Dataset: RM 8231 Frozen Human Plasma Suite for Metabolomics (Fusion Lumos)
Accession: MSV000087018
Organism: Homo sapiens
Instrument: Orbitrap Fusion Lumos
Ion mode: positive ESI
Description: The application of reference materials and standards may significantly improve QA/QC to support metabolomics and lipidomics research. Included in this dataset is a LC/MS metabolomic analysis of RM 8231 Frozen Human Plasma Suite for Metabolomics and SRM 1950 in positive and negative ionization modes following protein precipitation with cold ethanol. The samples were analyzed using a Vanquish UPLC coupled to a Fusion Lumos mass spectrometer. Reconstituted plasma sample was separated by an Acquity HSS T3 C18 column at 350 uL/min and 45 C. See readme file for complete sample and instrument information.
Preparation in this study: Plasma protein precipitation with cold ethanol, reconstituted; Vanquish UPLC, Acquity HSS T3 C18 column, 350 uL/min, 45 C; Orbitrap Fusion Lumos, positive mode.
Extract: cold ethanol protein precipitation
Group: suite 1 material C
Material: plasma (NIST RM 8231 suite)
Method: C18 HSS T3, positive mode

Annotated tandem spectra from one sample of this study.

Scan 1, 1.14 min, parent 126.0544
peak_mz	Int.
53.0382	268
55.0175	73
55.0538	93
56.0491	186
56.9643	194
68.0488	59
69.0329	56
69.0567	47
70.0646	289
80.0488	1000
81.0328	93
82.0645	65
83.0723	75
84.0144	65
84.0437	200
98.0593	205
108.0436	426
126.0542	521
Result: The ion is C6H8NO2+. Confidence 1.00.
Peak formulas, by exact mass: m/z 53.0382 C4H5+ (loss of C2H3NO2); m/z 55.0175 C3H3O+ (loss of C3H5NO); m/z 55.0538 C4H7+ (loss of C2HNO2); m/z 56.0491 C3H6N+ (loss of C3H2O2); m/z 68.0488 C4H6N+ (loss of C2H2O2); m/z 69.0329 C4H5O+ (loss of C2H3NO); m/z 70.0646 C4H8N+ (loss of C2O2); m/z 80.0488 C5H6N+ (loss of CH2O2); m/z 81.0328 C5H5O+ (loss of CH3NO); m/z 82.0645 C5H8N+ (loss of CO2); m/z 84.0437 C4H6NO+ (loss of C2H2O); m/z 98.0593 C5H8NO+ (loss of CO); m/z 108.0436 C6H6NO+ (loss of H2O); m/z 126.0542 C6H8NO2+ precursor

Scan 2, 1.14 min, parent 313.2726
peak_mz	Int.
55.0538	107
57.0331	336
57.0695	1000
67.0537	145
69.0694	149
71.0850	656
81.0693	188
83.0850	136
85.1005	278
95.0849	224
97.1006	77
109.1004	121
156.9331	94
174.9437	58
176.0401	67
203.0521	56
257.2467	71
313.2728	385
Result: [M+H-H2O]+ of MG 16:0, C19H38O4. Confidence 0.91.
Peak formulas, by exact mass: m/z 55.0538 C4H7+; m/z 57.0331 C3H5O+; m/z 57.0695 C4H9+; m/z 67.0537 C5H7+; m/z 69.0694 C5H9+; m/z 71.0850 C5H11+; m/z 81.0693 C6H9+; m/z 83.0850 C6H11+; m/z 85.1005 C6H13+; m/z 95.0849 C7H11+; m/z 97.1006 C7H13+; m/z 109.1004 C8H13+; m/z 257.2467 C16H33O2+ (loss of C3H4O); m/z 313.2728 C19H37O3+ precursor

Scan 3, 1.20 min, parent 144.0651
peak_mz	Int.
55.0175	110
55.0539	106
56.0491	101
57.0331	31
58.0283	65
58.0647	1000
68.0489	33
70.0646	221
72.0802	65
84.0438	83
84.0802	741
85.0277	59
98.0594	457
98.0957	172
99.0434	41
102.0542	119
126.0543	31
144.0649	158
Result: The ion is C6H10NO3+. Confidence 1.00.
Peak formulas, by exact mass: m/z 55.0175 C3H3O+ (loss of C3H7NO2); m/z 55.0539 C4H7+ (loss of C2H3NO3); m/z 56.0491 C3H6N+ (loss of C3H4O3); m/z 58.0283 C2H4NO+ (loss of C4H6O2); m/z 58.0647 C3H8N+ (loss of C3H2O3); m/z 70.0646 C4H8N+ (loss of C2H2O3); m/z 72.0802 C4H10N+ (loss of C2O3); m/z 84.0438 C4H6NO+ (loss of C2H4O2); m/z 85.0277 C4H5O2+ (loss of C2H5NO); m/z 98.0594 C5H8NO+ (loss of CH2O2); m/z 99.0434 C5H7O2+ (loss of CH3NO); m/z 102.0542 C4H8NO2+ (loss of C2H2O); m/z 144.0649 C6H10NO3+ precursor

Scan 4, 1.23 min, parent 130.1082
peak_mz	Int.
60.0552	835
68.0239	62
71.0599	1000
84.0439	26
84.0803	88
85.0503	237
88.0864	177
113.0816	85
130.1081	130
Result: The ion is C4H12N5+. Likely class: Organonitrogen compounds. Confidence 1.00.
Peak formulas, by exact mass: m/z 71.0599 C3H7N2+ (loss of CH5N3); m/z 88.0864 C3H10N3+ (loss of CH2N2); m/z 113.0816 C4H9N4+ (loss of NH3); m/z 130.1081 C4H12N5+ precursor

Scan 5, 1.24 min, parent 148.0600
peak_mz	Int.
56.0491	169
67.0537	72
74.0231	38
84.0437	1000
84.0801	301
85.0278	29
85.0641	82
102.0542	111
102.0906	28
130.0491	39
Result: Tentative: glutamic acid (C5H9NO4, [M+H]+), NC(CCC(=O)O)C(=O)O, or a close isomer.
Peak formulas, by exact mass: m/z 56.0491 C3H6N+ (loss of C2H4O4); m/z 84.0437 C4H6NO+ (loss of CH2O2 + H2O); m/z 85.0278 C4H5O2+ (loss of CH5NO2); m/z 102.0542 C4H8NO2+ (loss of CH2O2); m/z 130.0491 C5H8NO3+ (loss of H2O)

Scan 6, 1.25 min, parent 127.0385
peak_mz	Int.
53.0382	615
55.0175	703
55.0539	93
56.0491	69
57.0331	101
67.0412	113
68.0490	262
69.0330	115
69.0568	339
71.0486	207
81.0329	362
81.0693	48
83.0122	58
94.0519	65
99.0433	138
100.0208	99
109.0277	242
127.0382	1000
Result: The ion is C6H7O3+. Confidence 1.00.
Peak formulas, by exact mass: m/z 53.0382 C4H5+ (loss of C2H2O3); m/z 55.0175 C3H3O+ (loss of C3H4O2); m/z 55.0539 C4H7+ (loss of C2O3); m/z 57.0331 C3H5O+ (loss of C3H2O2); m/z 69.0330 C4H5O+ (loss of C2H2O2); m/z 71.0486 C4H7O+ (loss of C2O2); m/z 81.0329 C5H5O+ (loss of CH2O2); m/z 83.0122 C4H3O2+ (loss of C2H4O); m/z 99.0433 C5H7O2+ (loss of CO); m/z 109.0277 C6H5O2+ (loss of H2O); m/z 127.0382 C6H7O3+ precursor

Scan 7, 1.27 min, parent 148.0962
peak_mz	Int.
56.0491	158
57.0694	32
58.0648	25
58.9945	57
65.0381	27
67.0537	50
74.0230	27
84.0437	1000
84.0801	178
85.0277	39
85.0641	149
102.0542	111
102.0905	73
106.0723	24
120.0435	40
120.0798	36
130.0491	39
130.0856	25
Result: The ion is C6H14NO3+. Likely class: Carboxylic acids and derivatives. Confidence 1.00.
Peak formulas, by exact mass: m/z 56.0491 C3H6N+ (loss of C3H8O3); m/z 67.0537 C5H7+ (loss of CH7NO3); m/z 84.0437 C4H6NO+ (loss of C2H8O2); m/z 84.0801 C5H10N+ (loss of CH2O2 + H2O); m/z 85.0641 C5H9O+ (loss of CH5NO2); m/z 102.0542 C4H8NO2+ (loss of C2H6O); m/z 102.0905 C5H12NO+ (loss of CH2O2)

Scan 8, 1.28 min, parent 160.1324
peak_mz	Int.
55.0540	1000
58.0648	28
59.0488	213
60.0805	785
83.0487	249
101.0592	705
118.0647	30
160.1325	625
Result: The ion is C8H18NO2+. Confidence 1.00.
Peak formulas, by exact mass: m/z 55.0540 C4H7+; m/z 59.0488 C3H7O+; m/z 60.0805 C3H10N+; m/z 83.0487 C5H7O+ (loss of C3H11NO); m/z 101.0592 C5H9O2+ (loss of C3H9N); m/z 160.1325 C8H18NO2+ precursor

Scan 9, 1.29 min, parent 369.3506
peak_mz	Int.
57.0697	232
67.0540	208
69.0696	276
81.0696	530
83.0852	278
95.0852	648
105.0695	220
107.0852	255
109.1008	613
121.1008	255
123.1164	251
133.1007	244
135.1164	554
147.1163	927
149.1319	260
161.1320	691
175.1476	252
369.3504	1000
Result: The ion is C27H45+. Likely class: Steroids and steroid derivatives. Confidence 1.00.
Structure candidates, most likely first: Cholestan-3-One, CC(C)CCCC(C)C1CCC2C3CCC4CC(=O)CCC4(C)C3CCC12C as [M+H-H2O]+: 18%; 5-beta-cholestan-3-beta,6-beta-diol, CC(C)CCCC(C)C1CCC2C3CC(O)C4CC(O)CCC4(C)C3CCC12C as [M+H-2H2O]+: 7%; 5beta-cholestane-3alpha,7alpha-diol, CC(C)CCCC(C)C1CCC2C3C(O)CC4CC(O)CCC4(C)C3CCC12C as [M+H-2H2O]+: 6%; 5alpha-Hydroxycholesterol, CC(C)CCCC(C)C1CCC2C3CCC4(O)CC(O)CCC4(C)C3CCC12C as [M+H-2H2O]+: 6%; CC(C)CCCC(C)C1CCC2C3CCC4CC(O)CC(O)C4(C)C3CCC12C as [M+H-2H2O]+: 5%; something else: 58%
Peak formulas, by exact mass: m/z 57.0697 C4H9+; m/z 67.0540 C5H7+; m/z 69.0696 C5H9+; m/z 81.0696 C6H9+; m/z 83.0852 C6H11+; m/z 95.0852 C7H11+; m/z 105.0695 C8H9+; m/z 107.0852 C8H11+; m/z 109.1008 C8H13+; m/z 121.1008 C9H13+; m/z 123.1164 C9H15+; m/z 133.1007 C10H13+; m/z 135.1164 C10H15+; m/z 147.1163 C11H15+; m/z 149.1319 C11H17+; m/z 161.1320 C12H17+; m/z 175.1476 C13H19+; m/z 369.3504 C27H45+ precursor

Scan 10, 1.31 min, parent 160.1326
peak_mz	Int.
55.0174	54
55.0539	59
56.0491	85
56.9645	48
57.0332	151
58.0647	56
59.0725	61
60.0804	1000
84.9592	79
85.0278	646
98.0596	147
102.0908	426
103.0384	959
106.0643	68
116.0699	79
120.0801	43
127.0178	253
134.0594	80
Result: The ion is C8H18NO2+. Confidence 0.99.
Structure candidates for C8H18NO2 [M]+, most likely first: 2,4-dihydroxypent-4-enyl(trimethyl)azanium, C=C(O)CC(O)C[N+](C)(C)C: 14%; something else: 86%
Peak formulas, by exact mass: m/z 55.0174 C3H3O+; m/z 55.0539 C4H7+; m/z 56.0491 C3H6N+; m/z 57.0332 C3H5O+; m/z 58.0647 C3H8N+; m/z 60.0804 C3H10N+; m/z 85.0278 C4H5O2+ (loss of C4H13N); m/z 98.0596 C5H8NO+ (loss of C3H10O); m/z 102.0908 C5H12NO+ (loss of C3H6O); m/z 116.0699 C5H10NO2+ (loss of C3H8)

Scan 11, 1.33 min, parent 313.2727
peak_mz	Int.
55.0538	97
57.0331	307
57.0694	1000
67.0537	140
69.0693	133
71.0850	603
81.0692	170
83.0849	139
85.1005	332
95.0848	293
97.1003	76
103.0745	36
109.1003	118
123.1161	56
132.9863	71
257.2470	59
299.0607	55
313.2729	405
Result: [M+H-H2O]+ of MG 16:0, C19H38O4. Confidence 0.92.
Peak formulas, by exact mass: m/z 55.0538 C4H7+; m/z 57.0331 C3H5O+; m/z 57.0694 C4H9+; m/z 67.0537 C5H7+; m/z 69.0693 C5H9+; m/z 71.0850 C5H11+; m/z 81.0692 C6H9+; m/z 83.0849 C6H11+; m/z 85.1005 C6H13+; m/z 95.0848 C7H11+; m/z 97.1003 C7H13+; m/z 109.1003 C8H13+; m/z 123.1161 C9H15+; m/z 313.2729 C19H37O3+ precursor

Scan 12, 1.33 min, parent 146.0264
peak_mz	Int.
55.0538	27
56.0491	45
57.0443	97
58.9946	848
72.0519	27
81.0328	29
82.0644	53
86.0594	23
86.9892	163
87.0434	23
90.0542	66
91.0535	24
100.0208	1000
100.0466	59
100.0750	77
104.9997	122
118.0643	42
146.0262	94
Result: The ion is C5H8NO2S+. Likely class: Carboxylic acids and derivatives. Possibly formed in the source. Confidence 1.00.
Peak formulas, by exact mass: m/z 56.0491 C3H6N+ (loss of C2H2O2S); m/z 58.9946 C2H3S+ (loss of C3H5NO2); m/z 82.0644 C5H8N+ (loss of O2S); m/z 86.9892 C3H3OS+ (loss of C2H5NO); m/z 100.0208 C4H6NS+ (loss of CH2O2); m/z 104.9997 C3H5O2S+ (loss of C2H3N); m/z 146.0262 C5H8NO2S+ precursor

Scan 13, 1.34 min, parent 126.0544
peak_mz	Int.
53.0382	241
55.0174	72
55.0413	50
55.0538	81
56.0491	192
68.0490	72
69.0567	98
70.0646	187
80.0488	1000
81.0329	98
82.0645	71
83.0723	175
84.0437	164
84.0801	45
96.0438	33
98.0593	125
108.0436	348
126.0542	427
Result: The ion is C6H8NO2+. Confidence 1.00.
Peak formulas, by exact mass: m/z 53.0382 C4H5+ (loss of C2H3NO2); m/z 55.0174 C3H3O+ (loss of C3H5NO); m/z 55.0538 C4H7+ (loss of C2HNO2); m/z 56.0491 C3H6N+ (loss of C3H2O2); m/z 68.0490 C4H6N+ (loss of C2H2O2); m/z 70.0646 C4H8N+ (loss of C2O2); m/z 80.0488 C5H6N+ (loss of CH2O2); m/z 81.0329 C5H5O+ (loss of CH3NO); m/z 82.0645 C5H8N+ (loss of CO2); m/z 84.0437 C4H6NO+ (loss of C2H2O); m/z 98.0593 C5H8NO+ (loss of CO); m/z 108.0436 C6H6NO+ (loss of H2O); m/z 126.0542 C6H8NO2+ precursor

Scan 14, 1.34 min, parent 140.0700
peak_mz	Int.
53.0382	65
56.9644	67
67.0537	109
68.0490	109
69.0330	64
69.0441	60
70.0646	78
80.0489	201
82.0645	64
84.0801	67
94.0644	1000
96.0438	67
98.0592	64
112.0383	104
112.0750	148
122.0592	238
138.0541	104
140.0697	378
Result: The ion is C7H10NO2+. Confidence 1.00.
Peak formulas, by exact mass: m/z 53.0382 C4H5+ (loss of C3H5NO2); m/z 67.0537 C5H7+ (loss of C2H3NO2); m/z 68.0490 C4H6N+ (loss of C3H4O2); m/z 69.0330 C4H5O+ (loss of C3H5NO); m/z 70.0646 C4H8N+ (loss of C3H2O2); m/z 80.0489 C5H6N+ (loss of C2H4O2); m/z 82.0645 C5H8N+ (loss of C2H2O2); m/z 84.0801 C5H10N+ (loss of C2O2); m/z 94.0644 C6H8N+ (loss of CH2O2); m/z 96.0438 C5H6NO+ (loss of C2H4O); m/z 98.0592 C5H8NO+ (loss of C2H2O); m/z 112.0383 C5H6NO2+ (loss of C2H4); m/z 112.0750 C6H10NO+ (loss of CO); m/z 122.0592 C7H8NO+ (loss of H2O); m/z 140.0697 C7H10NO2+ precursor

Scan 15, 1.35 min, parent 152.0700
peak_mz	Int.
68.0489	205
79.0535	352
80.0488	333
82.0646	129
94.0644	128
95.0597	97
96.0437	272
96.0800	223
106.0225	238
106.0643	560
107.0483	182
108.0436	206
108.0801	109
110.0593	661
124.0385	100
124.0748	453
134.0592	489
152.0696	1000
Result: The ion is C8H10NO2+. Confidence 0.99.
Peak formulas, by exact mass: m/z 68.0489 C4H6N+ (loss of C4H4O2); m/z 79.0535 C6H7+ (loss of C2H3NO2); m/z 80.0488 C5H6N+ (loss of C3H4O2); m/z 82.0646 C5H8N+ (loss of C3H2O2); m/z 94.0644 C6H8N+ (loss of C2H2O2); m/z 96.0437 C5H6NO+ (loss of C3H4O); m/z 96.0800 C6H10N+ (loss of C2O2); m/z 106.0643 C7H8N+ (loss of CH2O2); m/z 107.0483 C7H7O+ (loss of CH3NO); m/z 108.0436 C6H6NO+ (loss of C2H4O); m/z 108.0801 C7H10N+ (loss of CO2); m/z 110.0593 C6H8NO+ (loss of C2H2O); m/z 124.0385 C6H6NO2+ (loss of C2H4); m/z 124.0748 C7H10NO+ (loss of CO); m/z 134.0592 C8H8NO+ (loss of H2O); m/z 152.0696 C8H10NO2+ precursor

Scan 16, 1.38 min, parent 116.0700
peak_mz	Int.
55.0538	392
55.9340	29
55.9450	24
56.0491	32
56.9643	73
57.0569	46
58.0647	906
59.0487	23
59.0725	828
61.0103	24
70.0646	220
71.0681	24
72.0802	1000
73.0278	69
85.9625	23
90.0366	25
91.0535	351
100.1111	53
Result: The ion is C5H10NO2+. Confidence 0.93.
Structure candidates for C5H10NO2 [M]+, most likely first: C[N+](C)(C)C(=O)C=O (in silico): 13%; C[N+]1(C)CC1C(=O)O (in silico): 5%; C[N+](C)(C)C1OC1=O (in silico): 4%; 3,3-dimethyl-1,3-oxazolidin-3-ium-2-one, C[N+]1(C)CCOC1=O: 4%; something else: 74%
Peak formulas, by exact mass: m/z 55.0538 C4H7+ (loss of CH3NO2); m/z 58.0647 C3H8N+ (loss of C2H2O2); m/z 70.0646 C4H8N+ (loss of CH2O2); m/z 72.0802 C4H10N+ (loss of CO2); m/z 73.0278 C3H5O2+ (loss of C2H5N)

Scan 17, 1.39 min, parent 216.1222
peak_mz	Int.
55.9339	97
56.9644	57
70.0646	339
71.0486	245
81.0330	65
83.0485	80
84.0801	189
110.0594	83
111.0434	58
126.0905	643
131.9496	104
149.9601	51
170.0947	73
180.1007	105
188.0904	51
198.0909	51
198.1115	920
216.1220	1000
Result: The ion is C10H18NO4+. Confidence 1.00.
Peak formulas, by exact mass: m/z 70.0646 C4H8N+; m/z 71.0486 C4H7O+; m/z 81.0330 C5H5O+; m/z 83.0485 C5H7O+; m/z 84.0801 C5H10N+; m/z 110.0594 C6H8NO+; m/z 111.0434 C6H7O2+; m/z 126.0905 C7H12NO+ (loss of C3H6O3); m/z 180.1007 C10H14NO2+ (loss of 2 H2O); m/z 188.0904 C8H14NO4+ (loss of C2H4); m/z 198.1115 C10H16NO3+ (loss of H2O); m/z 216.1220 C10H18NO4+ precursor

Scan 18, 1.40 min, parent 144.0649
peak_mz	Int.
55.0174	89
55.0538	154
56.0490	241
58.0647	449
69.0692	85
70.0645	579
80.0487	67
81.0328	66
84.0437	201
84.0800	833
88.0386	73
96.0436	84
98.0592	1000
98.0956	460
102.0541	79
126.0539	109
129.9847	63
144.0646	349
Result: The ion is C6H10NO3+. Confidence 0.95.
Peak formulas, by exact mass: m/z 55.0174 C3H3O+ (loss of C3H7NO2); m/z 55.0538 C4H7+ (loss of C2H3NO3); m/z 56.0490 C3H6N+ (loss of C3H4O3); m/z 58.0647 C3H8N+ (loss of C3H2O3); m/z 69.0692 C5H9+ (loss of CHNO3); m/z 70.0645 C4H8N+ (loss of C2H2O3); m/z 80.0487 C5H6N+ (loss of CH2O2 + H2O); m/z 81.0328 C5H5O+ (loss of CH5NO2); m/z 84.0437 C4H6NO+ (loss of C2H4O2); m/z 88.0386 C3H6NO2+ (loss of C3H4O); m/z 96.0436 C5H6NO+ (loss of CH4O2); m/z 98.0592 C5H8NO+ (loss of CH2O2); m/z 102.0541 C4H8NO2+ (loss of C2H2O); m/z 126.0539 C6H8NO2+ (loss of H2O); m/z 144.0646 C6H10NO3+ precursor

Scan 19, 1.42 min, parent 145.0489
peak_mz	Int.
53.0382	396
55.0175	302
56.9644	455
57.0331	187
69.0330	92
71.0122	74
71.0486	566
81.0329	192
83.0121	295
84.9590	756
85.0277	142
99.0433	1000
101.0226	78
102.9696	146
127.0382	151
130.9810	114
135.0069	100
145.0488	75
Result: The ion is C6H9O4+. Confidence 1.00.
Peak formulas, by exact mass: m/z 53.0382 C4H5+ (loss of C2H4O4); m/z 55.0175 C3H3O+ (loss of C3H6O3); m/z 57.0331 C3H5O+ (loss of C3H4O3); m/z 69.0330 C4H5O+ (loss of C2H4O3); m/z 71.0122 C3H3O2+ (loss of C3H6O2); m/z 71.0486 C4H7O+ (loss of C2H2O3); m/z 81.0329 C5H5O+ (loss of CH2O2 + H2O); m/z 83.0121 C4H3O2+ (loss of C2H6O2); m/z 85.0277 C4H5O2+ (loss of C2H4O2); m/z 99.0433 C5H7O2+ (loss of CH2O2); m/z 101.0226 C4H5O3+ (loss of C2H4O); m/z 127.0382 C6H7O3+ (loss of H2O); m/z 145.0488 C6H9O4+ precursor

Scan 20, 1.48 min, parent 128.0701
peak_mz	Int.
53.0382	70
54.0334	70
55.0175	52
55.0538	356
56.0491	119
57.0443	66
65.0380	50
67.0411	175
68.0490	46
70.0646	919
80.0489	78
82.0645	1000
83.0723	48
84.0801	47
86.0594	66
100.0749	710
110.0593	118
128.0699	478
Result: The ion is C6H10NO2+. Confidence 0.99.
Peak formulas, by exact mass: m/z 53.0382 C4H5+ (loss of C2H5NO2); m/z 54.0334 C3H4N+ (loss of C3H6O2); m/z 55.0175 C3H3O+ (loss of C3H7NO); m/z 55.0538 C4H7+ (loss of C2H3NO2); m/z 56.0491 C3H6N+ (loss of C3H4O2); m/z 65.0380 C5H5+ (loss of CH5NO2); m/z 68.0490 C4H6N+ (loss of C2H4O2); m/z 70.0646 C4H8N+ (loss of C2H2O2); m/z 80.0489 C5H6N+ (loss of CH4O2); m/z 82.0645 C5H8N+ (loss of CH2O2); m/z 84.0801 C5H10N+ (loss of CO2); m/z 86.0594 C4H8NO+ (loss of C2H2O); m/z 100.0749 C5H10NO+ (loss of CO); m/z 110.0593 C6H8NO+ (loss of H2O); m/z 128.0699 C6H10NO2+ precursor

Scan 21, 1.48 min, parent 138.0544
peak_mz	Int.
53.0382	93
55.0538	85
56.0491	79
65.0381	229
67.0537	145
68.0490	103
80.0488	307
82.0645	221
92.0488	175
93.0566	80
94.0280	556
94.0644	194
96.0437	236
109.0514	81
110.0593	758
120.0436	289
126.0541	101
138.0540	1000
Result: The ion is C7H8NO2+. Confidence 1.00.
Peak formulas, by exact mass: m/z 53.0382 C4H5+ (loss of C3H3NO2); m/z 55.0538 C4H7+ (loss of C3HNO2); m/z 56.0491 C3H6N+ (loss of C4H2O2); m/z 65.0381 C5H5+ (loss of C2H3NO2); m/z 67.0537 C5H7+ (loss of C2HNO2); m/z 68.0490 C4H6N+ (loss of C3H2O2); m/z 80.0488 C5H6N+ (loss of C2H2O2); m/z 82.0645 C5H8N+ (loss of C2O2); m/z 92.0488 C6H6N+ (loss of CH2O2); m/z 93.0566 C6H7N+•; m/z 94.0280 C5H4NO+ (loss of C2H4O); m/z 94.0644 C6H8N+ (loss of CO2); m/z 96.0437 C5H6NO+ (loss of C2H2O); m/z 109.0514 C6H7NO+•; m/z 110.0593 C6H8NO+ (loss of CO); m/z 120.0436 C7H6NO+ (loss of H2O); m/z 138.0540 C7H8NO2+ precursor

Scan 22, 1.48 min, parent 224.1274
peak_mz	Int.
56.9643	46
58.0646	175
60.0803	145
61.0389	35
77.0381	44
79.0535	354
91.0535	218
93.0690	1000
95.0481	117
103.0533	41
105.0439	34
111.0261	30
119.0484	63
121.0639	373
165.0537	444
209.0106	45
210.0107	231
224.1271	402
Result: The ion is C12H18NO3+. Confidence 1.00.
Structure candidates for C12H18NO3 [M]+, most likely first: tyrosine betaine, C[N+](C)(C)C(Cc1ccc(O)cc1)C(=O)O: 10%; C[N+](C)(C)CC(OC(=O)O)c1ccccc1 (in silico): 5%; something else: 85%
Peak formulas, by exact mass: m/z 58.0646 C3H8N+; m/z 60.0803 C3H10N+; m/z 77.0381 C6H5+; m/z 79.0535 C6H7+; m/z 91.0535 C7H7+; m/z 93.0690 C7H9+; m/z 95.0481 C6H7O+; m/z 103.0533 C8H7+; m/z 119.0484 C8H7O+; m/z 121.0639 C8H9O+; m/z 165.0537 C9H9O3+ (loss of C3H9N); m/z 224.1271 C12H18NO3+ precursor

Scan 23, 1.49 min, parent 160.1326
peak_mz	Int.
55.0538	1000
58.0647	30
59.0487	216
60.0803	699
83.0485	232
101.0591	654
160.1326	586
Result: The ion is C8H18NO2+. Confidence 1.00.
Peak formulas, by exact mass: m/z 55.0538 C4H7+; m/z 59.0487 C3H7O+; m/z 60.0803 C3H10N+; m/z 83.0485 C5H7O+ (loss of C3H11NO); m/z 101.0591 C5H9O2+ (loss of C3H9N); m/z 160.1326 C8H18NO2+ precursor

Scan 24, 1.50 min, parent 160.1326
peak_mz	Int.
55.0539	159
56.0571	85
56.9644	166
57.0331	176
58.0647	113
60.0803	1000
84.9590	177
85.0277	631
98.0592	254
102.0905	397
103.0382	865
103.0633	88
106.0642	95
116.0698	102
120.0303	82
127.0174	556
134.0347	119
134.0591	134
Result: The ion is C8H18NO2+. Confidence 0.99.
Structure candidates for C8H18NO2 [M]+, most likely first: 2,4-dihydroxypent-4-enyl(trimethyl)azanium, C=C(O)CC(O)C[N+](C)(C)C: 14%; something else: 86%
Peak formulas, by exact mass: m/z 55.0539 C4H7+; m/z 57.0331 C3H5O+; m/z 58.0647 C3H8N+; m/z 60.0803 C3H10N+; m/z 85.0277 C4H5O2+ (loss of C4H13N); m/z 98.0592 C5H8NO+ (loss of C3H10O); m/z 102.0905 C5H12NO+ (loss of C3H6O); m/z 116.0698 C5H10NO2+ (loss of C3H8)

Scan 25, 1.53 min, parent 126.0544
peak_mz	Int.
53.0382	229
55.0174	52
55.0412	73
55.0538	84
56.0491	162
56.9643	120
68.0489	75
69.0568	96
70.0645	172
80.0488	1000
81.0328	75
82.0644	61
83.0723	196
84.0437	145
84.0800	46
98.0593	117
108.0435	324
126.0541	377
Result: The ion is C6H8NO2+. Confidence 1.00.
Peak formulas, by exact mass: m/z 53.0382 C4H5+ (loss of C2H3NO2); m/z 55.0174 C3H3O+ (loss of C3H5NO); m/z 55.0538 C4H7+ (loss of C2HNO2); m/z 56.0491 C3H6N+ (loss of C3H2O2); m/z 68.0489 C4H6N+ (loss of C2H2O2); m/z 70.0645 C4H8N+ (loss of C2O2); m/z 80.0488 C5H6N+ (loss of CH2O2); m/z 81.0328 C5H5O+ (loss of CH3NO); m/z 82.0644 C5H8N+ (loss of CO2); m/z 84.0437 C4H6NO+ (loss of C2H2O); m/z 98.0593 C5H8NO+ (loss of CO); m/z 108.0435 C6H6NO+ (loss of H2O); m/z 126.0541 C6H8NO2+ precursor

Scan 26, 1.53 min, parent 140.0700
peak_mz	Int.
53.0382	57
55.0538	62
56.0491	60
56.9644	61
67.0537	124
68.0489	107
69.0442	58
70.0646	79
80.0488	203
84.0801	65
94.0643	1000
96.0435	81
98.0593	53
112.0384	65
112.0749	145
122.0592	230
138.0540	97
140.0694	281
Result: The ion is C7H10NO2+. Confidence 1.00.
Structure candidates, most likely first: deferiprone, Cc1c(O)c(=O)ccn1C as [M+H]+: 7%; 5-(hydroxymethyl)-1-methylpyrrole-2-carbaldehyde, Cn1c(C=O)ccc1CO as [M+H]+: 6%; 1,4-dimethylpyridin-1-ium-2,3-diol, Cc1cc[n+](C)c(O)c1O as [M+H]+: 3%; something else: 84%
Peak formulas, by exact mass: m/z 53.0382 C4H5+ (loss of C3H5NO2); m/z 55.0538 C4H7+ (loss of C3H3NO2); m/z 56.0491 C3H6N+ (loss of C4H4O2); m/z 67.0537 C5H7+ (loss of C2H3NO2); m/z 68.0489 C4H6N+ (loss of C3H4O2); m/z 70.0646 C4H8N+ (loss of C3H2O2); m/z 80.0488 C5H6N+ (loss of C2H4O2); m/z 84.0801 C5H10N+ (loss of C2O2); m/z 94.0643 C6H8N+ (loss of CH2O2); m/z 96.0435 C5H6NO+ (loss of C2H4O); m/z 98.0593 C5H8NO+ (loss of C2H2O); m/z 112.0384 C5H6NO2+ (loss of C2H4); m/z 112.0749 C6H10NO+ (loss of CO); m/z 122.0592 C7H8NO+ (loss of H2O); m/z 140.0694 C7H10NO2+ precursor

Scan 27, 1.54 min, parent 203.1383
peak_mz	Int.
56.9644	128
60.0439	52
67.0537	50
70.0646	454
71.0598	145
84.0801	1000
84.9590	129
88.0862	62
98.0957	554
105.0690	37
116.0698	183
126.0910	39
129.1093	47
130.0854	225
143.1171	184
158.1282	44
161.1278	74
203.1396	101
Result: Ion C9H19N2O3+, likely [M+H]+ of C9H18N2O3; structure open. Confidence 0.94.
Structure candidates for C9H18N2O3 [M+H]+, most likely first: N2-acetyl,N6-methyllysine, CNCCCCC(NC(C)=O)C(=O)O: 41%; something else: 59%
Peak formulas, by exact mass: m/z 60.0439 C2H6NO+; m/z 67.0537 C5H7+; m/z 70.0646 C4H8N+; m/z 71.0598 C3H7N2+; m/z 84.0801 C5H10N+; m/z 98.0957 C6H12N+; m/z 116.0698 C5H10NO2+ (loss of C4H9NO); m/z 130.0854 C6H12NO2+ (loss of C3H7NO); m/z 143.1171 C7H15N2O+ (loss of C2H4O2); m/z 161.1278 C7H17N2O2+ (loss of C2H2O); m/z 203.1396 C9H19N2O3+ precursor

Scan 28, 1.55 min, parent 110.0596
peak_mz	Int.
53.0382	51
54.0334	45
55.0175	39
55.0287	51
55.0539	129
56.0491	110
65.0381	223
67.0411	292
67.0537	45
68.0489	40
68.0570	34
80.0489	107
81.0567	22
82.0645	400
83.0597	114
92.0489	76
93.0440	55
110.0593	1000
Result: The ion is C6H8NO+. Confidence 1.00.
Peak formulas, by exact mass: m/z 53.0382 C4H5+ (loss of C2H3NO); m/z 54.0334 C3H4N+ (loss of C3H4O); m/z 55.0175 C3H3O+ (loss of C3H5N); m/z 55.0539 C4H7+ (loss of C2HNO); m/z 56.0491 C3H6N+ (loss of C3H2O); m/z 65.0381 C5H5+ (loss of CH3NO); m/z 67.0537 C5H7+ (loss of HNCO); m/z 68.0489 C4H6N+ (loss of C2H2O); m/z 80.0489 C5H6N+ (loss of CH2O); m/z 82.0645 C5H8N+ (loss of CO); m/z 92.0489 C6H6N+ (loss of H2O); m/z 110.0593 C6H8NO+ precursor

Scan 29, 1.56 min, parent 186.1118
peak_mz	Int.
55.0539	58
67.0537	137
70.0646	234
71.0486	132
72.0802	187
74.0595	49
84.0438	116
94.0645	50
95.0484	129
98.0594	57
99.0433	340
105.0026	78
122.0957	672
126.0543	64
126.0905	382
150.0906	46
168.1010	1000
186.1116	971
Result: Ion C9H16NO3+, likely [M+H]+ of C9H15NO3; structure open. Confidence 0.86.
Peak formulas, by exact mass: m/z 55.0539 C4H7+; m/z 67.0537 C5H7+; m/z 70.0646 C4H8N+; m/z 71.0486 C4H7O+; m/z 72.0802 C4H10N+; m/z 74.0595 C3H8NO+; m/z 84.0438 C4H6NO+; m/z 94.0645 C6H8N+ (loss of C3H8O3); m/z 95.0484 C6H7O+ (loss of C3H9NO2); m/z 98.0594 C5H8NO+ (loss of C4H8O2); m/z 99.0433 C5H7O2+ (loss of C4H9NO); m/z 122.0957 C8H12N+ (loss of CH2O2 + H2O); m/z 126.0543 C6H8NO2+ (loss of C3H8O); m/z 126.0905 C7H12NO+ (loss of C2H4O2); m/z 150.0906 C9H12NO+ (loss of 2 H2O); m/z 168.1010 C9H14NO2+ (loss of H2O); m/z 186.1116 C9H16NO3+ precursor
